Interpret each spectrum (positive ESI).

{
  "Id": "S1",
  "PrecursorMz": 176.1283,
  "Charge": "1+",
  "peaks": [[55.935, 112], [81.071, 117, "C6H9+"], [85.029, 46, "C4H5O2+"], [88.040, 49], [88.969, 56], [95.086, 144, "C7H11+"], [97.065, 172, "C6H9O+"], [106.992, 121], [107.951, 63], [114.972, 86], [123.081, 281, "C8H11O+"], [125.003, 145], [128.951, 363], [131.974, 83], [134.045, 49], [135.945, 175], [141.091, 999, "C8H13O2+"], [142.095, 117], [146.961, 144], [149.023, 96], [153.956, 60], [158.003, 62]]
}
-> Ion C8H18NO3+, likely [M+NH4]+ of C8H14O3; structure open. (p = 0.93). Observed at 1.5 min.
Candidates for C8H14O3 [M+NH4]+, with the chance of each: 5-ethyl-5-[(1R)-1-hydroxyethyl]oxolan-2-one, CCC1(C(C)O)CCC(=O)O1 0.05 | 4-ethyl-5-oxohexanoic acid, CCC(CCC(=O)O)C(C)=O 0.05 | 6-(1-hydroxyethyl)-5-methyloxan-2-one, CC(O)C1OC(=O)CCC1C 0.04 | not listed 0.86

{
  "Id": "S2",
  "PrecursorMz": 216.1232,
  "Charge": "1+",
  "peaks": [[87.918, 73], [88.943, 80], [93.071, 175, "C7H9+"], [95.050, 144, "C6H7O+"], [97.065, 86, "C6H9O+"], [99.045, 845, "C5H7O2+"], [101.060, 90, "C5H9O2+"], [107.086, 187, "C8H11+"], [109.065, 158, "C7H9O+"], [111.081, 199, "C7H11O+"], [121.065, 86, "C8H9O+"], [128.951, 142], [135.081, 140, "C9H11O+"], [137.096, 89, "C9H13O+"], [139.076, 378, "C8H11O2+"], [153.091, 323, "C9H13O2+"], [154.094, 66], [163.076, 190, "C10H11O2+"], [176.972, 239], [181.086, 999, "C10H13O3+"], [182.090, 109], [194.944, 86]]
}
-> Ion C10H18NO4+, likely [M+NH4]+ of C10H14O4; structure open. (p = 0.95). Observed at 1.5 min.
Candidates for C10H14O4 [M+NH4]+, with the chance of each: 1-(2-methyl-5-oxooxolan-2-yl)pentane-1,4-dione, CC(=O)CCC(=O)C1(C)CCC(=O)O1 0.22 | CC1C2OC3(C)CC(=O)C1CC3(O)O2 0.03 | not listed 0.75

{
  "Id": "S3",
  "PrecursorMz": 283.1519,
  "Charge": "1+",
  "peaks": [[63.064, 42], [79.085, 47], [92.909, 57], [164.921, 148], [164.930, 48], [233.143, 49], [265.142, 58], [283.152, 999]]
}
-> Not annotated. Observed at 1.6 min.

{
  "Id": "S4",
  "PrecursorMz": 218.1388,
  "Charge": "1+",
  "peaks": [[99.045, 263, "C5H7O2+"], [123.081, 65, "C8H11O+"], [127.075, 60, "C7H11O2+"], [137.096, 58, "C9H13O+"], [155.107, 113, "C9H15O2+"], [165.091, 226, "C10H13O2+"], [183.102, 999, "C10H15O3+"], [184.105, 126]]
}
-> Ion C10H20NO4+, likely [M+NH4]+ of C10H16O4; structure open. (p = 0.99). Observed at 1.6 min.
Candidates for C10H16O4 [M+NH4]+, with the chance of each: 6,9-dioxo-decanoic acid, CC(=O)CCC(=O)CCCCC(=O)O 0.18 | not listed 0.82

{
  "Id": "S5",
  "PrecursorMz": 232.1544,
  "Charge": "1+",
  "peaks": [[71.050, 95, "C4H7O+"], [91.889, 51], [93.075, 43], [94.057, 50], [107.050, 110, "C7H7O+"], [111.969, 51], [133.101, 72, "C10H13+"], [135.081, 53, "C9H11O+"], [159.083, 51], [161.096, 165, "C11H13O+"], [164.921, 99], [164.930, 119], [179.107, 999, "C11H15O2+"], [180.110, 148], [181.086, 98], [197.118, 295, "C11H17O3+"], [199.097, 60], [208.955, 99]]
}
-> Ion C11H22NO4+, likely [M+NH4]+ of C11H18O4; structure open. (p = 0.97). Observed at 1.8 min.

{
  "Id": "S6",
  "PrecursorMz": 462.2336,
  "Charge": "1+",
  "peaks": [[85.029, 65, "C4H5O2+"], [135.081, 58, "C9H11O+"], [151.075, 44, "C9H11O2+"], [157.102, 46, "C12H13+"], [159.117, 42, "C12H15+"], [161.096, 101, "C11H13O+"], [165.091, 41, "C10H13O2+"], [173.132, 55], [175.075, 110, "C11H11O2+"], [175.112, 51, "C12H15O+"], [187.112, 85, "C13H15O+"], [199.112, 54, "C14H15O+"], [201.127, 46, "C14H17O+"], [203.107, 183, "C13H15O2+"], [217.123, 54, "C14H17O2+"], [219.138, 43, "C14H19O2+"], [229.122, 91], [247.133, 373, "C15H19O3+"], [265.143, 999, "C15H21O4+"], [266.147, 196]]
}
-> Ion C21H36NO10+, likely [M+NH4]+ of C21H32O10; structure open. Likely class: Prenol lipids. (p = 0.97). Observed at 1.9 min.
Candidates for C21H32O10 [M+NH4]+, with the chance of each: dihydrophaseic acid 4-O-glucoside, CC(C=CC1(O)C2(C)COC1(C)CC(OC1OC(CO)C(O)C(O)C1O)C2)=CC(=O)O 0.27 | CC1C2(OC3OC(CO)C(O)C(O)C3O)CC34CC(=O)OC3(CC(O)C4C)C1(C)CO2 0.05 | not listed 0.68

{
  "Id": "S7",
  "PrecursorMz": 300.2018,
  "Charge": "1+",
  "peaks": [[89.060, 999, "C4H9O2+"], [90.064, 53], [133.086, 548, "C6H13O3+"], [134.089, 41], [177.112, 145], [283.175, 424, "C12H27O7+"], [284.179, 68]]
}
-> [M+NH4]+ of C12H26O7: Hexaethylene glycol, OCCOCCOCCOCCOCCOCCO. Likely class: Organooxygen compounds. (p = 0.94). Observed at 1.9 min.
Candidates for C12H26O7 [M+NH4]+, with the chance of each: Hexaethylene glycol, OCCOCCOCCOCCOCCOCCO 0.94 | not listed 0.06

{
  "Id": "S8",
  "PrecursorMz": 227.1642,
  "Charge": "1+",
  "peaks": [[69.034, 139, "C4H5O+"], [85.066, 107, "C5H9O+"], [90.949, 87], [90.977, 281], [99.044, 253, "C5H7O2+"], [105.936, 112], [107.086, 86, "C8H11+"], [109.102, 135, "C8H13+"], [123.081, 210, "C8H11O+"], [125.061, 79, "C7H9O2+"], [125.096, 999, "C8H13O+"], [128.951, 123], [131.086, 96, "C10H11+"], [133.101, 122, "C10H13+"], [147.081, 108, "C10H11O+"], [151.112, 240, "C10H15O+"], [153.091, 101, "C9H13O2+"], [163.940, 329], [173.133, 76, "C13H17+"], [181.951, 74], [186.957, 149], [209.155, 204, "C13H21O2+"]]
}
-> Ion C13H23O3+, likely [M+H]+ of C13H22O3; structure open. (p = 0.96). Observed at 1.9 min.

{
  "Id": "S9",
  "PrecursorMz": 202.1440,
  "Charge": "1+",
  "peaks": [[95.086, 43, "C7H11+"], [99.045, 42, "C5H7O2+"], [116.975, 47], [132.970, 126], [156.138, 999, "C9H18NO+"], [157.141, 139], [160.965, 62], [202.144, 62, "C10H20NO3+ (precursor)"]]
}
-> Composition C10H20NO3+; not identified further. (p = 0.99). Observed at 2.0 min.

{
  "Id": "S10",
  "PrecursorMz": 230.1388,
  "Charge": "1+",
  "peaks": [[85.066, 435, "C5H9O+"], [93.071, 355, "C7H9+"], [95.050, 138, "C6H7O+"], [95.086, 473, "C7H11+"], [99.045, 131, "C5H7O2+"], [101.024, 141, "C4H5O3+"], [107.086, 141, "C8H11+"], [109.065, 92, "C7H9O+"], [111.045, 106, "C6H7O2+"], [121.101, 88, "C9H13+"], [125.096, 83, "C8H13O+"], [129.055, 275, "C6H9O3+"], [135.081, 999, "C9H11O+"], [136.084, 95], [137.060, 93, "C8H9O2+"], [149.096, 233, "C10H13O+"], [153.091, 498, "C9H13O2+"], [155.070, 155, "C8H11O3+"], [167.107, 108, "C10H15O2+"], [177.091, 165, "C11H13O2+"], [195.102, 639, "C11H15O3+"], [213.112, 199, "C11H17O4+"]]
}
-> Ion C11H20NO4+, likely [M+NH4]+ of C11H16O4; structure open. (p = 0.97). Observed at 2.0 min.

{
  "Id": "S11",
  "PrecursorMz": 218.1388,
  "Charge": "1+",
  "peaks": [[93.070, 103, "C7H9+"], [99.045, 185, "C5H7O2+"], [111.081, 108, "C7H11O+"], [123.081, 73, "C8H11O+"], [127.076, 42, "C7H11O2+"], [137.096, 44, "C9H13O+"], [139.075, 999, "C8H11O2+"], [154.942, 44], [155.107, 89, "C9H15O2+"], [165.091, 198, "C10H13O2+"], [167.070, 786], [172.952, 95], [176.972, 131], [183.102, 584, "C10H15O3+"], [184.105, 88], [185.081, 95]]
}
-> Ion C10H20NO4+, likely [M+NH4]+ of C10H16O4; structure open. (p = 0.95). Observed at 2.0 min.

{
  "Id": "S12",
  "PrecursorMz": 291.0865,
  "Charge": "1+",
  "peaks": [[123.044, 488, "C7H7O2+"], [124.048, 41], [139.039, 999, "C7H7O3+"], [140.042, 84], [147.044, 182, "C9H7O2+"], [165.055, 140, "C9H9O3+"], [207.065, 67, "C11H11O4+"], [291.085, 44, "C15H15O6+ (precursor)"]]
}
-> Level 2: epicatechin | C15H14O6 | [M+H]+ | Oc1cc(O)c2c(c1)OC(c1ccc(O)c(O)c1)C(O)C2 The isomer 3`,4,4`,5,7-Pentahydroxyflavan (Oc1cc(O)c2c(c1)OC(c1ccc(O)c(O)c1)CC2O) fits about as well. Observed at 2.0 min.

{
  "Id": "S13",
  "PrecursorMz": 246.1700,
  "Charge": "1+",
  "peaks": [[69.071, 47, "C5H9+"], [86.097, 999], [87.100, 124], [95.050, 148, "C6H7O+"], [99.045, 125, "C5H7O2+"], [119.086, 87, "C9H11+"], [123.081, 92, "C8H11O+"], [124.087, 667], [125.060, 96, "C7H9O2+"], [147.081, 63, "C10H11O+"], [151.076, 62, "C9H11O2+"], [153.091, 193, "C9H13O2+"], [165.091, 110, "C10H13O2+"], [193.078, 58], [193.086, 269], [194.089, 68], [195.102, 52], [211.096, 268], [211.133, 79, "C12H19O3+"], [224.928, 159], [232.141, 45]]
}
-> Composition C12H24NO4+; not identified further. (p = 0.98). Observed at 2.1 min.

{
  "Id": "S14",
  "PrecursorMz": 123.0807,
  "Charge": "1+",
  "peaks": [[55.935, 92], [56.966, 301], [67.055, 156, "C5H7+"], [70.013, 376], [79.019, 999, "C5H3O+"], [79.055, 114, "C6H7+"], [80.035, 81], [80.050, 116], [81.071, 137, "C6H9+"], [82.014, 85], [84.045, 96], [88.024, 228], [91.889, 93], [93.909, 61], [95.050, 205, "C6H7O+"], [95.086, 158, "C7H11+"], [96.045, 165], [97.065, 75, "C6H9O+"], [100.025, 452], [102.047, 59], [118.035, 91], [123.081, 537, "C8H11O+ (precursor)"]]
}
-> Ion C8H11O+, likely [M+H]+ of C8H10O; structure open. (p = 0.95). Observed at 2.1 min.

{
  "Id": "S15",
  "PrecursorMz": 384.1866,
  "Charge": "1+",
  "peaks": [[71.926, 43], [84.045, 42], [85.029, 656, "C4H5O2+"], [97.029, 105, "C5H5O2+"], [103.039, 779, "C4H7O3+"], [109.029, 121, "C6H5O2+"], [127.039, 999, "C6H7O3+"], [128.042, 111], [145.050, 627, "C6H9O4+"], [150.056, 52], [159.886, 58], [163.060, 397, "C6H11O5+"], [187.060, 65, "C8H11O5+"], [205.070, 52], [215.186, 52], [224.771, 46], [271.081, 62], [288.747, 54], [289.092, 55, "C12H17O8+"], [307.102, 117], [316.690, 50]]
}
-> Ion C15H30NO10+, likely [M+NH4]+ of C15H26O10; structure open. Likely class: Saccharolipids. (p = 0.99). Observed at 2.1 min.
Candidates for C15H26O10 [M+NH4]+, with the chance of each: CC(C)OC1OC(COC(=O)CC(C)(O)CC(=O)O)C(O)C(O)C1O 0.22 | CC(C)OC1OC(CO)C(OC(=O)CC(C)(O)CC(=O)O)C(O)C1O 0.13 | not listed 0.65

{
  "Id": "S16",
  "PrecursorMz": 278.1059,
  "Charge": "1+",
  "peaks": [[57.071, 171, "C4H9+"], [76.022, 95, "C2H6NS+"], [85.065, 389, "C5H9O+"], [93.070, 225, "C7H9+"], [95.086, 59, "C7H11+"], [97.029, 81, "C5H5O2+"], [101.024, 56, "C4H5O3+"], [111.081, 110, "C7H11O+"], [121.065, 110, "C8H9O+"], [122.027, 999, "C3H8NO2S+"], [132.012, 165, "C4H6NO2S+"], [139.075, 688, "C8H11O2+"], [140.079, 75], [149.023, 55, "C8H5O3+"], [157.086, 415, "C8H13O3+"], [161.063, 60, "C7H13O2S+"], [189.058, 648, "C8H13O3S+"], [190.061, 56], [214.089, 96, "C10H16NO2S+"], [242.085, 68, "C11H16NO3S+"], [260.095, 259, "C11H18NO4S+"], [278.106, 178, "C11H20NO5S+ (precursor)"]]
}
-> Ion C11H20NO5S+, likely [M+H]+ of C11H19NO5S; structure open. Likely class: Carboxylic acids and derivatives. (p = 0.98). Observed at 2.2 min.

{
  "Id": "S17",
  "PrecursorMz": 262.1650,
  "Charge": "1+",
  "peaks": [[81.071, 447, "C6H9+"], [101.060, 259, "C5H9O2+"], [129.055, 182, "C6H9O3+"], [137.097, 156, "C9H13O+"], [139.075, 135, "C8H11O2+"], [151.076, 96, "C9H11O2+"], [151.112, 128, "C10H15O+"], [163.112, 158, "C11H15O+"], [164.921, 134], [167.107, 580, "C10H15O2+"], [169.086, 112, "C9H13O3+"], [179.107, 267, "C11H15O2+"], [181.123, 151, "C11H17O2+"], [191.107, 421, "C12H15O2+"], [197.118, 413, "C11H17O3+"], [198.121, 105], [209.117, 999, "C12H17O3+"], [210.121, 133], [227.092, 138], [227.128, 383, "C12H19O4+"], [245.138, 783, "C12H21O5+"], [246.142, 147]]
}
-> Composition C12H24NO5+; not identified further. (p = 1.00). Observed at 2.2 min.

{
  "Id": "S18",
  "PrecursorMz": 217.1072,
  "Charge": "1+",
  "peaks": [[69.071, 438, "C5H9+"], [86.061, 151], [95.050, 234, "C6H7O+"], [95.086, 170, "C7H11+"], [97.065, 229, "C6H9O+"], [99.045, 346, "C5H7O2+"], [109.102, 182, "C8H13+"], [123.081, 182, "C8H11O+"], [125.060, 297, "C7H9O2+"], [139.075, 159, "C8H11O2+"], [143.070, 864, "C7H11O3+"], [155.107, 356, "C9H15O2+"], [163.075, 150, "C10H11O2+"], [165.091, 372], [172.133, 148], [176.972, 249], [181.086, 999, "C10H13O3+"], [182.089, 384], [183.102, 970], [198.149, 338], [199.096, 273, "C10H15O4+"], [217.107, 354, "C10H17O5+ (precursor)"]]
}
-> Composition C10H17O5+; not identified further. (p = 0.98). Observed at 2.2 min.

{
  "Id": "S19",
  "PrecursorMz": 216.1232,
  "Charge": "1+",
  "peaks": [[86.061, 107], [87.045, 68, "C4H7O2+"], [95.050, 136, "C6H7O+"], [97.065, 44, "C6H9O+"], [99.045, 89, "C5H7O2+"], [111.081, 44, "C7H11O+"], [135.081, 102, "C9H11O+"], [139.075, 89, "C8H11O2+"], [153.091, 54, "C9H13O2+"], [163.075, 130, "C10H11O2+"], [181.086, 999, "C10H13O3+"], [182.089, 147], [183.102, 56], [198.149, 241], [199.097, 240, "C10H15O4+"]]
}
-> Composition C10H18NO4+; not identified further. (p = 1.00). Observed at 2.2 min.

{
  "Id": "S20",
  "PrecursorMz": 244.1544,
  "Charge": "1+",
  "peaks": [[71.050, 80, "C4H7O+"], [81.070, 43, "C6H9+"], [93.070, 116, "C7H9+"], [95.050, 614, "C6H7O+"], [95.086, 110, "C7H11+"], [99.045, 999, "C5H7O2+"], [99.081, 42, "C6H11O+"], [107.086, 52, "C8H11+"], [109.065, 387, "C7H9O+"], [111.081, 61, "C7H11O+"], [123.081, 63, "C8H11O+"], [133.101, 263, "C10H13+"], [135.081, 617, "C9H11O+"], [151.112, 314, "C10H15O+"], [153.091, 537, "C9H13O2+"], [169.122, 480, "C10H17O2+"], [175.112, 245], [193.122, 439], [211.133, 613], [229.144, 51]]
}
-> Composition C12H22NO4+; not identified further. (p = 0.99). Observed at 2.2 min.

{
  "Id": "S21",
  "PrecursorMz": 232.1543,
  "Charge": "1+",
  "peaks": [[93.071, 62, "C7H9+"], [97.065, 52, "C6H9O+"], [97.102, 73, "C7H13+"], [99.044, 41, "C5H7O2+"], [101.024, 43, "C4H5O3+"], [111.081, 640, "C7H11O+"], [121.065, 46, "C8H9O+"], [133.101, 70, "C10H13+"], [137.096, 69, "C9H13O+"], [139.075, 999, "C8H11O2+"], [151.112, 42, "C10H15O+"], [157.086, 231, "C8H13O3+"], [161.096, 44, "C11H13O+"], [169.086, 61, "C9H13O3+"], [172.133, 55, "C9H18NO2+"], [179.107, 103, "C11H15O2+"], [187.097, 44, "C9H15O4+"], [232.155, 40, "C11H22NO4+ (precursor)"]]
}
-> Ion C11H22NO4+, likely [M+NH4]+ of C11H18O4; structure open. (p = 0.97). Observed at 2.2 min.

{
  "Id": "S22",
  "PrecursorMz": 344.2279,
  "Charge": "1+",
  "peaks": [[89.060, 999, "C4H9O2+"], [90.064, 49], [133.086, 609, "C6H13O3+"], [134.089, 44], [177.112, 121, "C8H17O4+"], [327.201, 245], [328.205, 44]]
}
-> [M+NH4]+ of C14H30O8: heptaethylene glycol, OCCOCCOCCOCCOCCOCCOCCO. Likely class: Organooxygen compounds. (p = 0.96). Observed at 2.2 min.
Candidates for C14H30O8 [M+NH4]+, with the chance of each: heptaethylene glycol, OCCOCCOCCOCCOCCOCCOCCO 0.96 | not listed 0.04

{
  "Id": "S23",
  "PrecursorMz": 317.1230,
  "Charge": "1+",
  "peaks": [[81.034, 216, "C5H5O+"], [87.045, 100, "C4H7O2+"], [88.076, 104], [91.888, 113], [97.029, 158, "C5H5O2+"], [115.039, 98, "C5H7O3+"], [153.055, 138, "C8H9O3+"], [167.071, 324, "C9H11O3+"], [170.058, 137, "C8H10O4+•"], [178.063, 211, "C10H10O3+•"], [182.058, 247, "C9H10O4+•"], [185.081, 382, "C9H13O4+"], [194.057, 999, "C10H10O4+•"], [197.081, 590, "C10H13O4+"], [209.081, 738, "C11H13O4+"], [219.102, 127, "C13H15O3+"], [221.081, 131, "C12H13O4+"], [227.092, 150, "C11H15O5+"], [235.096, 155, "C13H15O4+"], [251.092, 170, "C13H15O5+"], [263.092, 455, "C14H15O5+"], [281.103, 220, "C14H17O6+"]]
}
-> Ion C14H21O8+, likely [M+H]+ of C14H20O8; structure open. (p = 0.95). Observed at 2.2 min.

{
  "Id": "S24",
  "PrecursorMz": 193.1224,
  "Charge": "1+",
  "peaks": [[58.066, 117], [59.050, 380, "C3H7O+"], [87.045, 86, "C4H7O2+"], [93.071, 182, "C7H9+"], [105.071, 120, "C8H9+"], [107.050, 671, "C7H7O+"], [107.086, 140, "C8H11+"], [133.065, 141, "C9H9O+"], [133.101, 227, "C10H13+"], [135.044, 368, "C8H7O2+"], [135.081, 999, "C9H11O+"], [142.979, 97], [149.060, 98, "C9H9O2+"], [154.063, 93], [163.076, 397, "C10H11O2+"], [166.087, 97], [167.070, 333], [170.974, 123], [175.112, 111, "C12H15O+"], [180.078, 101], [188.925, 90], [193.123, 86, "C12H17O2+ (precursor)"]]
}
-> Composition C12H17O2+; not identified further. (p = 0.99). Observed at 2.2 min.

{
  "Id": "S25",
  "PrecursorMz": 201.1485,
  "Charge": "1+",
  "peaks": [[71.050, 448, "C4H7O+"], [73.065, 467, "C4H9O+"], [81.071, 233, "C6H9+"], [85.065, 131, "C5H9O+"], [86.097, 273], [93.070, 255, "C7H9+"], [95.086, 490, "C7H11+"], [97.065, 999, "C6H9O+"], [99.081, 630, "C6H11O+"], [105.070, 85, "C8H9+"], [107.086, 83, "C8H11+"], [111.081, 86, "C7H11O+"], [115.980, 114], [121.101, 89, "C9H13+"], [131.974, 290], [132.970, 152], [137.133, 178, "C10H17+"], [149.985, 84], [153.128, 129, "C10H17O+"], [159.969, 119], [165.127, 166, "C11H17O+"], [183.138, 479, "C11H19O2+"]]
}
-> Formula only (level 4): ion C11H21O3+; adduct uncertain. Observed at 2.3 min.

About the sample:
Organism or sample type: Homo sapiens
Instrument: Q Exactive
Study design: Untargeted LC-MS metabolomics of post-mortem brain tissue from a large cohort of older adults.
Run details: material: brain tissue
Data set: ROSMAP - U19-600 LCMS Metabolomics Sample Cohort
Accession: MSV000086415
